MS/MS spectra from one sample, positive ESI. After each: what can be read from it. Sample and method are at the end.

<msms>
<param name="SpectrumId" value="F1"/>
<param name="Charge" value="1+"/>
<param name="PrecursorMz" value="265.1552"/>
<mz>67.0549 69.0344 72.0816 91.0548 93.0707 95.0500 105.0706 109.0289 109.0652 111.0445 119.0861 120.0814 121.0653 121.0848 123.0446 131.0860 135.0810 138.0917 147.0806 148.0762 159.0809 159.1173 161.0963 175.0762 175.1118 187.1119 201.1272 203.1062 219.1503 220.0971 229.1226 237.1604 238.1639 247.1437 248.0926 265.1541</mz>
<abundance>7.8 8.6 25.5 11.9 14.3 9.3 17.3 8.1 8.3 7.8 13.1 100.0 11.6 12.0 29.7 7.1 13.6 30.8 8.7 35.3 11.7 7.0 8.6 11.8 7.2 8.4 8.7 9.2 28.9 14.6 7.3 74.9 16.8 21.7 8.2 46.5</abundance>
<assignment>"C5H7+" "C4H5O+" "C4H10N+" "C7H7+" "C7H9+" "C6H7O+" "C8H9+" "C6H5O2+" "C7H9O+" "C6H7O2+" "C9H11+" "C8H10N+" "C8H9O+" "" "C7H7O2+" "C10H11+" "C9H11O+" "C8H12NO+" "C10H11O+" "C9H10NO+" "C11H11O+" "C12H15+" "C11H13O+" "C11H11O2+ (loss of C3H10N2O)" "C12H15O+ (loss of C2H6N2O2)" "C13H15O+ (loss of CH6N2O2)" "" "" "C13H19N2O+ (loss of CH2O2)" "C12H14NO3+ (loss of C2H7N)" "" "C13H21N2O2+ (loss of CO)" "" "" "" "C14H21N2O3+ precursor"</assignment>
</msms>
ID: The ion is C14H21N2O3+. (p = 0.99). Eluted at 324 s.

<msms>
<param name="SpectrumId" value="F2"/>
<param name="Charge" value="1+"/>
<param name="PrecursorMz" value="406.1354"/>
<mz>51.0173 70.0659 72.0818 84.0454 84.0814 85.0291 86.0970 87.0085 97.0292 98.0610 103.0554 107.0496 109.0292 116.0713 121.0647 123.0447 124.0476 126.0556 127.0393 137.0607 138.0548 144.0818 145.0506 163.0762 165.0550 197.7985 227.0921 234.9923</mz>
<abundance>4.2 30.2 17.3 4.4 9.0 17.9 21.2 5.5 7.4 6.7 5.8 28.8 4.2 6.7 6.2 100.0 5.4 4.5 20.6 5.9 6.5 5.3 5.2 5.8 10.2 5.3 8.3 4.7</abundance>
<assignment>"" "" "" "" "" "C4H5O2+" "" "C3H3O3+" "C5H5O2+" "" "C8H7+" "C7H7O+" "C6H5O2+" "" "C8H9O+" "C7H7O2+" "" "" "C6H7O3+" "C8H9O2+" "" "" "C6H9O4+" "C10H11O2+" "C9H9O3+" "" "C11H15O5+" ""</assignment>
</msms>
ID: Tentative composition C16H24NO11+. (p = 0.64). Eluted at 320 s.

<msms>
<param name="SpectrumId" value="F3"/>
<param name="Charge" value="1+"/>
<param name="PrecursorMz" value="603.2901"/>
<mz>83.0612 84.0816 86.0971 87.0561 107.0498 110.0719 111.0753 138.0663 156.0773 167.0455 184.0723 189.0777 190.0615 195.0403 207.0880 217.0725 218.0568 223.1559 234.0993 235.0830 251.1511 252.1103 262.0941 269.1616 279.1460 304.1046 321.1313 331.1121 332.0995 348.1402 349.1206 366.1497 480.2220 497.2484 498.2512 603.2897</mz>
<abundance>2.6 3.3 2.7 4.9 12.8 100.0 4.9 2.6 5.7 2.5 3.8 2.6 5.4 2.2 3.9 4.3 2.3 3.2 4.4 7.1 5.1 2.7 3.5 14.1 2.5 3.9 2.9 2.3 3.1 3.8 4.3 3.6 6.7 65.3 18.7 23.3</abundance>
<assignment>"" "" "" "C3H7N2O+" "C7H7O+" "C5H8N3+" "" "" "C6H10N3O2+" "" "" "" "C9H8N3O2+" "" "" "" "" "" "" "" "" "" "" "" "" "" "" "" "" "" "C20H17N2O4+" "" "C20H30N7O7+" "C20H33N8O7+" "" "C27H39N8O8+ precursor"</assignment>
</msms>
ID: Ion C27H39N8O8+, likely [M+H]+ of C27H38N8O8; structure open. Likely class: Polypeptides. (p = 0.94). Eluted at 322 s.

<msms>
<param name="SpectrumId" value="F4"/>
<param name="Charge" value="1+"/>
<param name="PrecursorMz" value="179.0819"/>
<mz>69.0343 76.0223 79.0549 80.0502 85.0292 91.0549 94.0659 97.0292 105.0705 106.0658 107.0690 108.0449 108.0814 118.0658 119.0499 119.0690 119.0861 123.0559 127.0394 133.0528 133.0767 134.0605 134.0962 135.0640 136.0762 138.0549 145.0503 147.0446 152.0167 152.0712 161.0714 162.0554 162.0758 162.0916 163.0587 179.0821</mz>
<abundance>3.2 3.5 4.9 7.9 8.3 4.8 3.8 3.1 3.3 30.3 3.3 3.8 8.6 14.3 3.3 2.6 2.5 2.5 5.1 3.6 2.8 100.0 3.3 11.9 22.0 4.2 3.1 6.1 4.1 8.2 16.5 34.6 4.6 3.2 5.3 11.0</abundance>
<assignment>"" "" "C6H7+" "C5H6N+ (loss of C4H5NO2)" "C4H5O2+ (loss of C5H6N2)" "C7H7+ (loss of C2H4N2O2)" "" "" "" "C7H8N+ (loss of C2H3NO2)" "" "" "C7H10N+ (loss of C2HNO2)" "C8H8N+ (loss of CH3NO2)" "" "" "" "" "" "" "" "C8H8NO+ (loss of CH3NO)" "" "" "C8H10NO+ (loss of HNCO)" "C7H8NO2+ (loss of C2H3N)" "" "" "" "C8H10NO2+ (loss of HCN)" "C9H9N2O+ (loss of H2O)" "C9H8NO2+ (loss of NH3)" "" "" "" "C9H11N2O2+ precursor"</assignment>
</msms>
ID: The ion is C9H11N2O2+. (p = 1.00). Eluted at 322 s.

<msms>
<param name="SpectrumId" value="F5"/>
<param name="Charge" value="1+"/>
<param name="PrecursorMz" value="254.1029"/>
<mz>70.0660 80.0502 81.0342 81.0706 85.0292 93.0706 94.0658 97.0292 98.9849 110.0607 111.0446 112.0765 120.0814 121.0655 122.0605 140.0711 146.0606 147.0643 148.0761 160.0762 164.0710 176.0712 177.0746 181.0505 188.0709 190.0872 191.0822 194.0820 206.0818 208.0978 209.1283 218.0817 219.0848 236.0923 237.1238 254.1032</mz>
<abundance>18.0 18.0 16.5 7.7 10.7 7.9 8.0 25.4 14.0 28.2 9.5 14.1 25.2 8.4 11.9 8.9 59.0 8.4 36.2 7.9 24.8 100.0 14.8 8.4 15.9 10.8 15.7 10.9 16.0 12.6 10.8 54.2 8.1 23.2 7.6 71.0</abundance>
<assignment>"C4H8N+" "C5H6N+" "C5H5O+" "C6H9+" "C4H5O2+" "C7H9+" "C6H8N+" "C5H5O2+" "" "C6H8NO+" "C6H7O2+" "C6H10NO+" "C8H10N+" "C8H9O+" "C7H8NO+" "C7H10NO2+" "C9H8NO+" "" "C9H10NO+" "C10H10NO+ (loss of C2H6O4)" "C9H10NO2+ (loss of C3H6O3)" "C10H10NO2+ (loss of C2H6O3)" "" "C9H9O4+ (loss of C3H7NO)" "C11H10NO2+ (loss of CH6O3)" "C11H12NO2+ (loss of CH2O2 + H2O)" "" "C10H12NO3+ (loss of C2H4O2)" "C11H12NO3+ (loss of CH4O2)" "C11H14NO3+ (loss of CH2O2)" "" "C12H12NO3+ (loss of 2 H2O)" "" "C12H14NO4+ (loss of H2O)" "" "C12H16NO5+ precursor"</assignment>
</msms>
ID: The ion is C12H16NO5+. (p = 1.00). Eluted at 322 s.

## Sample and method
Source: Cyrtopodium glutiniferum
MS platform: Q Exactive Plus
Preparation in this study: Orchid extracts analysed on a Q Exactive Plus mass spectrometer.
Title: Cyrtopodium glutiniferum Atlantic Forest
